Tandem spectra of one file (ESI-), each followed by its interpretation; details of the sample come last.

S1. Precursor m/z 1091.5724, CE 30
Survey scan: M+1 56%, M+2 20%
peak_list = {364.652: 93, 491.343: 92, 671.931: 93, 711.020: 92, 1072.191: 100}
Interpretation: Unassigned. RT = 629 s

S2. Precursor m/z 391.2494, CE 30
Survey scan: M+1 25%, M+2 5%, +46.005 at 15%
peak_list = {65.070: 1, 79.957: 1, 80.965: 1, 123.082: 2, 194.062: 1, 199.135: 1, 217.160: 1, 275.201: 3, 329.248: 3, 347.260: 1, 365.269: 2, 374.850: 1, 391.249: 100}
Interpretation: C23H35O5-; most likely C23H36O5 as [M-H]-. No structure assigned. Class: Steroids and steroid derivatives. (p = 0.95). RT = 661 s.
Possible structures for C23H36O5 [M-H]- (probability): 0.42 CC(CC(=O)O)C1CCC2C3C(=O)CC4CC(O)CCC4(C)C3CC(O)C12C; 0.11 CC12CCC(=O)CC1CC(O)C1C2CC(O)C2(C)C(CCCC(=O)O)CCC12; 0.47 other

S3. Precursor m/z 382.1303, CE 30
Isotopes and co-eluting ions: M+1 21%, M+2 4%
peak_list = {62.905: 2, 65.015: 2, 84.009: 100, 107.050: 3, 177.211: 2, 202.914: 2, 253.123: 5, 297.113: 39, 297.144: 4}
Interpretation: Best ion formula, uncertain: C21H20NO6-. (p = 0.73). RT = 662 s

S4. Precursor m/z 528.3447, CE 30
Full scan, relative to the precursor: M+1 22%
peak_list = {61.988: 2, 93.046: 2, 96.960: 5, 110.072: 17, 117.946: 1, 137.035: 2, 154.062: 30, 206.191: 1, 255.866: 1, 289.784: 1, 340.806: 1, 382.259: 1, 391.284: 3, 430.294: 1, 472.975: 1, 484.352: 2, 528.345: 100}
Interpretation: C30H46N3O5-; most likely C30H47N3O5 as [M-H]-. No structure assigned. Class: Steroids and steroid derivatives. (p = 0.99). RT = 666 s.
Possible structures for C30H47N3O5 [M-H]- (probability): 0.13 His-CDCA, CC(CCC(=O)NC(Cc1cnc[nH]1)C(=O)O)C1CCC2C3C(O)CC4CC(O)CCC4(C)C3CCC12C; 0.05 His-HDCA, CC(CCC(=O)NC(Cc1cnc[nH]1)C(=O)O)C1CCC2C3CC(O)C4CC(O)CCC4(C)C3CCC12C (in silico); 0.03 His-DCA, CC(CCC(=O)NC(Cc1cnc[nH]1)C(=O)O)C1CCC2C3CCC4CC(O)CCC4(C)C3CC(O)C12C; 0.79 other

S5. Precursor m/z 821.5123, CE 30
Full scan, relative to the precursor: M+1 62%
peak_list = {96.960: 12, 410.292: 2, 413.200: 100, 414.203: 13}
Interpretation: Not annotated. RT = 668 s

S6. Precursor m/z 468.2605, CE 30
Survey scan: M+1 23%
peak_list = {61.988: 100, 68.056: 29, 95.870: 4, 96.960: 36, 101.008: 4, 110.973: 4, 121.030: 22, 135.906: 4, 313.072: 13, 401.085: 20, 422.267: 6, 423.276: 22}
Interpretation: No confident match or formula. RT = 678 s

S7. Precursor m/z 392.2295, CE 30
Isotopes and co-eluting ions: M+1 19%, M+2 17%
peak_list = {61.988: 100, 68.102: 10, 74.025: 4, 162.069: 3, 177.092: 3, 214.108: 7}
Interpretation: Formula only (level 4): ion C18H34NO8-; adduct uncertain. RT = 679 s

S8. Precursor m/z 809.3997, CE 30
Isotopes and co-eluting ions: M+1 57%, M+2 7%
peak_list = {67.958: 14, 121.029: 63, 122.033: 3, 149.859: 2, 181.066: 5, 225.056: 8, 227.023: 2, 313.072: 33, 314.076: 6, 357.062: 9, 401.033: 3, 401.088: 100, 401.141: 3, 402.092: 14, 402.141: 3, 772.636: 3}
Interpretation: Unknown. RT = 680 s

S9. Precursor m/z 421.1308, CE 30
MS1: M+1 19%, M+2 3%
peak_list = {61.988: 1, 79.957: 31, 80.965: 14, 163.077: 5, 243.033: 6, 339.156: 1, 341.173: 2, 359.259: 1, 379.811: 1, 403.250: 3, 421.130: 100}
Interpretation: C19H26NaO7S-; most likely C19H28O7S as [M+Na-2H]-. No structure assigned. Class: Benzopyrans. Another ion of the same compound would help confirm this. (p = 0.92). RT = 683 s

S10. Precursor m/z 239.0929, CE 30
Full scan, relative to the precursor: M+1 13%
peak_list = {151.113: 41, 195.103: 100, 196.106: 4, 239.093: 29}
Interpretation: Level 2: CMPF | C12H16O5 | [M-H]- | CCCc1oc(CCC(=O)O)c(C(=O)O)c1C. Class: Lipids and lipid-like molecules / Fatty Acyls. RT = 687 s

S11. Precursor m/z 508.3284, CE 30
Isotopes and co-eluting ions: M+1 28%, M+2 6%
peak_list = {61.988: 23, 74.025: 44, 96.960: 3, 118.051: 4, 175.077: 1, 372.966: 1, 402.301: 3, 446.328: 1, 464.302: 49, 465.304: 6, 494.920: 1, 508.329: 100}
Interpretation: Ion formula C28H46NO7-; adduct and structure open. Class: Steroids and steroid derivatives. (p = 1.00). RT = 688 s

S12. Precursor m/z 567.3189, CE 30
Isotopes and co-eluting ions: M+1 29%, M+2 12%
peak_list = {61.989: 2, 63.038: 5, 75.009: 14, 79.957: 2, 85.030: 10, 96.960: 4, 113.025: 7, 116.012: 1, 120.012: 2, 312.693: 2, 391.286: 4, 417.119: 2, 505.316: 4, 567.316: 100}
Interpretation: Ion formula C30H47O10-; adduct and structure open. Class: Steroids and steroid derivatives. (p = 0.99). RT = 690 s

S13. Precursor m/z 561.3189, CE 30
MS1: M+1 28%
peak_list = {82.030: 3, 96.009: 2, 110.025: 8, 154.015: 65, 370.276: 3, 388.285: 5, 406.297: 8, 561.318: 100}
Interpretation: C30H45N2O8-; most likely C30H46N2O8 as [M-H]-. No structure assigned. Class: Steroids and steroid derivatives. (p = 0.91). RT = 698 s

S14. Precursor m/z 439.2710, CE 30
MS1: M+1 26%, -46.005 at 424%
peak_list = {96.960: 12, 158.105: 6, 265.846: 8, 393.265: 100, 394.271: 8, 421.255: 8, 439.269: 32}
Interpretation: Ion formula C24H39O7-; adduct and structure open. (p = 0.95). RT = 703 s

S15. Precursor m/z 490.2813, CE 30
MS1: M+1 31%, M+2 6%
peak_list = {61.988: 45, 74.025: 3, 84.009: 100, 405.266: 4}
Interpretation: Level 4: C27H40NO7-. RT = 707 s

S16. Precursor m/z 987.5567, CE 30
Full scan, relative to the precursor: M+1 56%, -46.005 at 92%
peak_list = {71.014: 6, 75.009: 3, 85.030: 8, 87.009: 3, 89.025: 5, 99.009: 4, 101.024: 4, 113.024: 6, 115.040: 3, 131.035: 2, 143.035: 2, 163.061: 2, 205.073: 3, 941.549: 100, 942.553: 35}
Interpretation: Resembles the [M+HCOO]- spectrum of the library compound (CC1OC(OC2C(OC3C(OC4CCC5(C)C(CCC6(C)C5CC=C5C7CC(C)(C)CC(O)C7(C)CCC56C)C4(C)C)OC(C(=O)O)C(O)C3O)OC(CO)C(O)C2O)C(O)C(O)C1O, m/z 971.5221); the precursor differs by +CH4. Formula C49H82O17, [M+HCOO]-. The link is tentative. RT = 709 s

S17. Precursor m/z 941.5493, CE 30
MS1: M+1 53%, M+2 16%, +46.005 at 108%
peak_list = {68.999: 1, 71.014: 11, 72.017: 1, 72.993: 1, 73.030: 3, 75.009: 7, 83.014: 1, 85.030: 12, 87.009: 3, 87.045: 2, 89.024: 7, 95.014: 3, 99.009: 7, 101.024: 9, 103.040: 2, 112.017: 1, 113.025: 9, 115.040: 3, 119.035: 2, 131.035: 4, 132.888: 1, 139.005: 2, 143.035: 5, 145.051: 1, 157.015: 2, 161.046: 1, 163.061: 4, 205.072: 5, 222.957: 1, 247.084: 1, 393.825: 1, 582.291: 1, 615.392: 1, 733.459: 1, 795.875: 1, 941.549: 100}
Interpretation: C49H81O17-; most likely C49H82O17 as [M-H]-. No structure assigned. (p = 0.96). RT = 709 s

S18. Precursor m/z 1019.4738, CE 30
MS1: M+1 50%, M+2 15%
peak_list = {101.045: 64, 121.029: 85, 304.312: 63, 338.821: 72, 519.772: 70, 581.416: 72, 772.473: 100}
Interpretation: No confident match or formula. RT = 710 s

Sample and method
Instrument: Thermo Scientific Q Exactive Plus
MassIVE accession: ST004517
